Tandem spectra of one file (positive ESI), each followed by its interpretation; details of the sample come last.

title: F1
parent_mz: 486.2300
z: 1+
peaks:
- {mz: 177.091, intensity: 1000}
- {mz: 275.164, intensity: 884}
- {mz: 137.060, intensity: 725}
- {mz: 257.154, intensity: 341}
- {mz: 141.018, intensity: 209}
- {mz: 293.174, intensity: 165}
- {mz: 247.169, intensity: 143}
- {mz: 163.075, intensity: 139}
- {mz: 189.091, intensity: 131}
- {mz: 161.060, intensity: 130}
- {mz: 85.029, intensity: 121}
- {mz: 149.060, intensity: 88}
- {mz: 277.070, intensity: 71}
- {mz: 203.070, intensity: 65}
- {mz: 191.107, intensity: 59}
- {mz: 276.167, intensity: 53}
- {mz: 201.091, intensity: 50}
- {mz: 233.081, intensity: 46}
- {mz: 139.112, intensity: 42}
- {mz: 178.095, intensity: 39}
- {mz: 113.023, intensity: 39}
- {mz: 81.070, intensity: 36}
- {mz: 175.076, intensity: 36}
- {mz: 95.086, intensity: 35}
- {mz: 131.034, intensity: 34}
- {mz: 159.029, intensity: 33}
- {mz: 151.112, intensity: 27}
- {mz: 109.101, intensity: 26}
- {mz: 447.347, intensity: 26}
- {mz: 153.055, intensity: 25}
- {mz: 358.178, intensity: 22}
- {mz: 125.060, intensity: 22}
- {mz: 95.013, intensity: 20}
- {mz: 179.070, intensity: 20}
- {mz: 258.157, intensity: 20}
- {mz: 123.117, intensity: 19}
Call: Ion C23H36NO10+, likely [M+NH4]+ of C23H32O10; structure open. Confidence 0.98. tR 3.5 min.
Fragment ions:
293.174: C17H25O4+
275.164: C17H23O3+
257.154: C17H21O2+
247.169: C16H23O2+
233.081: C13H13O4+
203.070: C12H11O3+
201.091: C13H13O2+
191.107: C12H15O2+
189.091: C12H13O2+
177.091: C11H13O2+
163.075: C10H11O2+
161.060: C10H9O2+
149.060: C9H9O2+
141.018: C6H5O4+
139.112: C9H15O+
137.060: C8H9O2+
85.029: C4H5O2+

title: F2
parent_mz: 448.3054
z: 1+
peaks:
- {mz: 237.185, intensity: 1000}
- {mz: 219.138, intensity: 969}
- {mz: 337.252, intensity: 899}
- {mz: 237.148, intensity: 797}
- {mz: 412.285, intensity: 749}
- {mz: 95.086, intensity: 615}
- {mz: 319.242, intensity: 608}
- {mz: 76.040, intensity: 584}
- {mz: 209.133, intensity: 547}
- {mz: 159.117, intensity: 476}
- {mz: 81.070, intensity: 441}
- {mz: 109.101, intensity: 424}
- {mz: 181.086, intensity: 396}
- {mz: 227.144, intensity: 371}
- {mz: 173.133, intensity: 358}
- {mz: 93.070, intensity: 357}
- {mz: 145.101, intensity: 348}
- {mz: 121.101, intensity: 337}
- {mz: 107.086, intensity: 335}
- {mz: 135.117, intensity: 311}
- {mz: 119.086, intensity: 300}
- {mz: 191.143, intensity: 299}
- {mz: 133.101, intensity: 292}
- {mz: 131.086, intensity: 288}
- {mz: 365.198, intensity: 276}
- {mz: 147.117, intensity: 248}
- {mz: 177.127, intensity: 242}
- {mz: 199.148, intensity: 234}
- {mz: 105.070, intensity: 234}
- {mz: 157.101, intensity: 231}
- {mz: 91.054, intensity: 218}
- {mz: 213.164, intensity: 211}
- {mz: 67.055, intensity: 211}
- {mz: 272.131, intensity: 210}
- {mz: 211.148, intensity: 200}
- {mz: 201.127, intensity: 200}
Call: The ion is C26H42NO5+. Confidence 1.00. tR 3.5 min.
Fragment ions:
412.285: C26H38NO3+ loss of 2 H2O
337.252: C24H33O+
319.242: C24H31+
237.185: C15H25O2+
237.148: C14H21O3+
227.144: C16H19O+
219.138: C14H19O2+
213.164: C16H21+
211.148: C16H19+
209.133: C16H17+
201.127: C14H17O+
199.148: C15H19+
191.143: C13H19O+
181.086: C10H13O3+
177.127: C12H17O+
173.133: C13H17+
159.117: C12H15+
157.101: C12H13+
147.117: C11H15+
145.101: C11H13+
135.117: C10H15+
133.101: C10H13+
131.086: C10H11+
121.101: C9H13+
119.086: C9H11+
109.101: C8H13+
107.086: C8H11+
105.070: C8H9+
95.086: C7H11+
93.070: C7H9+
91.054: C7H7+
81.070: C6H9+
76.040: C2H6NO2+
67.055: C5H7+

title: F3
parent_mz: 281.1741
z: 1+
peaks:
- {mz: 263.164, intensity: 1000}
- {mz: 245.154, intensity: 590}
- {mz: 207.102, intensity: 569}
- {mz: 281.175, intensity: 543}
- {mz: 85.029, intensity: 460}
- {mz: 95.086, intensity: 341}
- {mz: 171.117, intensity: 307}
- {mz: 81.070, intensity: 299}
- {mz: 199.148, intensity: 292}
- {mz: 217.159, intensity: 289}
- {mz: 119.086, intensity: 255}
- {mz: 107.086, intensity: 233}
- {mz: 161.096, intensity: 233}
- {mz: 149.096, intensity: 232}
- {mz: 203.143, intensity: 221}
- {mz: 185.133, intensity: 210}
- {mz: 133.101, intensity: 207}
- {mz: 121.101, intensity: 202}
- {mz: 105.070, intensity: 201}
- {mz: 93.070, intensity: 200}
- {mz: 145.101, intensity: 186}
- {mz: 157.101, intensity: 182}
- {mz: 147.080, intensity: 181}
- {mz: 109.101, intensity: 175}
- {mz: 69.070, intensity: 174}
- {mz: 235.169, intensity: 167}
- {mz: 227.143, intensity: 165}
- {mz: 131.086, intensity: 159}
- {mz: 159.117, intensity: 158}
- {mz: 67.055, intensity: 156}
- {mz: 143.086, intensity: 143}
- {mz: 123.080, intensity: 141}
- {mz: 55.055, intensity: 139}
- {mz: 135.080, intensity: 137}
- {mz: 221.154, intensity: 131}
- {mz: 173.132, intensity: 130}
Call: The ion is C16H25O4+. Confidence 1.00. tR 3.5 min.
Fragment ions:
281.175: precursor
263.164: C16H23O3+ loss of H2O
245.154: C16H21O2+ loss of 2 H2O
235.169: C15H23O2+ loss of CH2O2
227.143: C16H19O+ loss of 3 H2O
221.154: C14H21O2+ loss of C2H4O2
217.159: C15H21O+ loss of CH2O2 + H2O
207.102: C12H15O3+ loss of C4H10O
203.143: C14H19O+ loss of C2H6O3
199.148: C15H19+ loss of CH6O4
185.133: C14H17+ loss of C2H8O4
173.132: C13H17+
171.117: C13H15+
161.096: C11H13O+
159.117: C12H15+
149.096: C10H13O+
147.080: C10H11O+
145.101: C11H13+
143.086: C11H11+
135.080: C9H11O+
133.101: C10H13+
131.086: C10H11+
123.080: C8H11O+
121.101: C9H13+
119.086: C9H11+
109.101: C8H13+
107.086: C8H11+
105.070: C8H9+
95.086: C7H11+
93.070: C7H9+
85.029: C4H5O2+
81.070: C6H9+
69.070: C5H9+
67.055: C5H7+
55.055: C4H7+

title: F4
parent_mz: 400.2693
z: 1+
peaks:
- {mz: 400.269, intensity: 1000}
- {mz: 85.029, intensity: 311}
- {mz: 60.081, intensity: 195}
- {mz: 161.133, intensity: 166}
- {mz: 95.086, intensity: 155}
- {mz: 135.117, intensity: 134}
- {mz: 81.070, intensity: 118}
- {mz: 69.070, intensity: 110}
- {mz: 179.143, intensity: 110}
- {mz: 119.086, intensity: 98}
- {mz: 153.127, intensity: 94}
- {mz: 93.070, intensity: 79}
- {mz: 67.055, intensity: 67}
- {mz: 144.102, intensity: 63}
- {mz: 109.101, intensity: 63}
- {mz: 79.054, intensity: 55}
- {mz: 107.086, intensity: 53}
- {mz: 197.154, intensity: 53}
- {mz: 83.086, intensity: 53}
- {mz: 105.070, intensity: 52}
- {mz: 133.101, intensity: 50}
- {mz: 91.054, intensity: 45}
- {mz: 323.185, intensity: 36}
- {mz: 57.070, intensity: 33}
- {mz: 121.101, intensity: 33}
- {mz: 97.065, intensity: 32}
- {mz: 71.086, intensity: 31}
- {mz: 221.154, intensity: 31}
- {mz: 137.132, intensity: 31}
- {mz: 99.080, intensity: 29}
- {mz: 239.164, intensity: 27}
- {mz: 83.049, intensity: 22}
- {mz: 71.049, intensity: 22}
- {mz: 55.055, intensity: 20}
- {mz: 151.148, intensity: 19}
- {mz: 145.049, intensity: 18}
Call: acylcarnitine; CAR 14:2;O2; C21H37NO6; [M+H]+. tR 3.5 min.
Fragment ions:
400.269: precursor
323.185: C18H27O5+ loss of C3H11NO
239.164: C14H23O3+
221.154: C14H21O2+
197.154: C12H21O2+
179.143: C12H19O+
161.133: C12H17+
153.127: C10H17O+
151.148: C11H19+
145.049: C6H9O4+
144.102: C7H14NO2+
137.132: C10H17+
135.117: C10H15+
133.101: C10H13+
121.101: C9H13+
119.086: C9H11+
109.101: C8H13+
107.086: C8H11+
105.070: C8H9+
99.080: C6H11O+
97.065: C6H9O+
95.086: C7H11+
93.070: C7H9+
91.054: C7H7+
85.029: C4H5O2+
83.086: C6H11+
83.049: C5H7O+
81.070: C6H9+
79.054: C6H7+
71.086: C5H11+
71.049: C4H7O+
69.070: C5H9+
67.055: C5H7+
60.081: C3H10N+
57.070: C4H9+
55.055: C4H7+

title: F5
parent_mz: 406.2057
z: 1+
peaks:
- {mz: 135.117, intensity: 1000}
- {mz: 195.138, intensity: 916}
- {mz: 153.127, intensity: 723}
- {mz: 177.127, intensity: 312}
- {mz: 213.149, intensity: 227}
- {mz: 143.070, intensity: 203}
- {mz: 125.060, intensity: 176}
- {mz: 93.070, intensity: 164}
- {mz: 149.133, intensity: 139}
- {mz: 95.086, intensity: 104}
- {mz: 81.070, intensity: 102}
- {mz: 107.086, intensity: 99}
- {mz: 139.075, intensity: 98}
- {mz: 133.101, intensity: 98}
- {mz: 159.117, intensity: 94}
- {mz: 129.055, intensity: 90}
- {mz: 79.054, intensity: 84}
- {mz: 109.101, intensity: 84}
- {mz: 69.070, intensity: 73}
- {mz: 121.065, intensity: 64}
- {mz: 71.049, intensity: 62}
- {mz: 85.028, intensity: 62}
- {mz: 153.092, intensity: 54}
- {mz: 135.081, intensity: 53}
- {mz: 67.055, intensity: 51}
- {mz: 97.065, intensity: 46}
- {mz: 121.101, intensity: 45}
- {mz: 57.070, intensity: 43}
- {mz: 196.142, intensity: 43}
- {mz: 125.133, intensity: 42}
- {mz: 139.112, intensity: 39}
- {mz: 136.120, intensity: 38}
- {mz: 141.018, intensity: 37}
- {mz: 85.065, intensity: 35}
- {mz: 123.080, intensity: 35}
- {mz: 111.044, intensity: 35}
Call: Level 3: related to the [M+NH4]+ ion of 2-[2-[(Z)-pent-2-enyl]-3-[3,4,5-trihydroxy-6-(hydroxymethyl)oxan-2-yl]oxycyclopentyl]acetic acid, CCC=CCC1C(CC(=O)O)CCC1OC1OC(CO)C(O)C(O)C1O, with +O -H2 (+13.9793 Da). Ion C18H32NO9+, neutral C18H28O9. Treat the relationship as a lead only. tR 3.5 min.
Fragment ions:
195.138: C12H19O2+
177.127: C12H17O+
159.117: C12H15+
153.127: C10H17O+
153.092: C9H13O2+
149.133: C11H17+
141.018: C6H5O4+
139.075: C8H11O2+
135.117: C10H15+
135.081: C9H11O+
133.101: C10H13+
125.060: C7H9O2+
123.080: C8H11O+
121.101: C9H13+
121.065: C8H9O+
111.044: C6H7O2+
107.086: C8H11+
97.065: C6H9O+
95.086: C7H11+
93.070: C7H9+
85.028: C4H5O2+
81.070: C6H9+
79.054: C6H7+
71.049: C4H7O+
69.070: C5H9+
67.055: C5H7+
57.070: C4H9+

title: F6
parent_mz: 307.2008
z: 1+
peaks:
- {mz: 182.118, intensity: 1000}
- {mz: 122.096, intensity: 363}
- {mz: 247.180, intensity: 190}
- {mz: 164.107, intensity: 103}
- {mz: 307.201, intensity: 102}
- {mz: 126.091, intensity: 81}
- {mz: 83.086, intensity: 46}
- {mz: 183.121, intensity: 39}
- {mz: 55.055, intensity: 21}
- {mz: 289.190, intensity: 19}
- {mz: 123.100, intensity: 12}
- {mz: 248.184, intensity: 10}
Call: Tentative composition C17H27N2O3+. Confidence 0.51. tR 3.5 min.
Fragment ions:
307.201: precursor
247.180: C15H23N2O+ loss of C2H4O2
182.118: C10H16NO2+
164.107: C10H14NO+
126.091: C7H12NO+
122.096: C8H12N+
83.086: C6H11+

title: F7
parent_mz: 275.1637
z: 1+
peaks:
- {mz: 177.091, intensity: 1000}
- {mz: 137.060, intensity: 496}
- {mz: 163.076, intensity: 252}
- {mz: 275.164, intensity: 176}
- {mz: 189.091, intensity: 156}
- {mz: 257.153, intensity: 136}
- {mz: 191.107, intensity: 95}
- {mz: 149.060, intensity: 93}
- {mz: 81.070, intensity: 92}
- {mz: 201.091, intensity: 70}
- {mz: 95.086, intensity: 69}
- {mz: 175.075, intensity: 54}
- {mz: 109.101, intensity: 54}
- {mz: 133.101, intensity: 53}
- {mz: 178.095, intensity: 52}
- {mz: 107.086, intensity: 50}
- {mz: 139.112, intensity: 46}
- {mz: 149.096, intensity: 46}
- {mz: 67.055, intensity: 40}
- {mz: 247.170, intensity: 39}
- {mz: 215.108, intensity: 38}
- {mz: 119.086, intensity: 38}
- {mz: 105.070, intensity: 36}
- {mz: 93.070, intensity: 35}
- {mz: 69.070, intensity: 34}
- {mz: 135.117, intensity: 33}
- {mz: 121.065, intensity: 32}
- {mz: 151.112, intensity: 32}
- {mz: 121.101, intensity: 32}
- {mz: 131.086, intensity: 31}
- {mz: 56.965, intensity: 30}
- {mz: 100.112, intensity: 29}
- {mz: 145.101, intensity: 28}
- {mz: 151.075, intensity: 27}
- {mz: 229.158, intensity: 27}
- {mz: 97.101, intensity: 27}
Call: The ion is C17H23O3+. Confidence 1.00. tR 3.5 min.
Fragment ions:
275.164: precursor
257.153: C17H21O2+ loss of H2O
201.091: C13H13O2+ loss of C4H10O
191.107: C12H15O2+ loss of C5H8O
189.091: C12H13O2+ loss of C5H10O
177.091: C11H13O2+ loss of C6H10O
175.075: C11H11O2+
163.076: C10H11O2+
149.096: C10H13O+
149.060: C9H9O2+
139.112: C9H15O+
137.060: C8H9O2+
133.101: C10H13+
109.101: C8H13+
107.086: C8H11+
95.086: C7H11+
81.070: C6H9+
67.055: C5H7+

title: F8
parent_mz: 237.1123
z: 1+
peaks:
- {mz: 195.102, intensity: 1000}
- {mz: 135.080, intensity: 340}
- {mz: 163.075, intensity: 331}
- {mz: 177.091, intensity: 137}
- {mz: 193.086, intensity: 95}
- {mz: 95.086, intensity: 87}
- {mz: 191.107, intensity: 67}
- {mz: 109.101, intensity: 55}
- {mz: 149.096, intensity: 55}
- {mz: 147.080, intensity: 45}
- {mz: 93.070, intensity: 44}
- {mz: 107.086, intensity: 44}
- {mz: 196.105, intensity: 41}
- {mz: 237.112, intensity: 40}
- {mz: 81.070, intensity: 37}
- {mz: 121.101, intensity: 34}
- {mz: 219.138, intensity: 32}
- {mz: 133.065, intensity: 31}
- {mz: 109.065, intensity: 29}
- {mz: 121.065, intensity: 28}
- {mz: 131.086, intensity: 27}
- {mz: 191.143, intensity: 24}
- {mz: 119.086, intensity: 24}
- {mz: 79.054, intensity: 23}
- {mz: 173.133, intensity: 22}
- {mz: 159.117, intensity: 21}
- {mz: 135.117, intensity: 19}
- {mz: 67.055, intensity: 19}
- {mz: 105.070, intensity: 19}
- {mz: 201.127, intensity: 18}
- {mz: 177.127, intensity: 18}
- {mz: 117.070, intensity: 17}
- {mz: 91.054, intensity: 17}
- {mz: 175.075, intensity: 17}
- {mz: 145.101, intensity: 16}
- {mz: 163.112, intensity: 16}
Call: The ion is C13H17O4+. Confidence 1.00. tR 3.5 min.
Fragment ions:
237.112: precursor
195.102: C11H15O3+ loss of C2H2O
193.086: C11H13O3+ loss of C2H4O
191.107: C12H15O2+ loss of CH2O2
177.091: C11H13O2+ loss of C2H4O2
163.075: C10H11O2+ loss of C3H6O2
149.096: C10H13O+ loss of C3H4O3
147.080: C10H11O+ loss of C3H6O3
135.080: C9H11O+
109.101: C8H13+
107.086: C8H11+
95.086: C7H11+
93.070: C7H9+

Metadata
Organism or sample type: Homo sapiens
Mass spectrometer: Q Exactive
Extract: methanol
Clinical group: healthy
Material: urine
Method: C18 positive ESI, Q Exactive
Dataset: Amerindians UrbanizationGradient
Keywords: feces, urine, skin, urban
Accession: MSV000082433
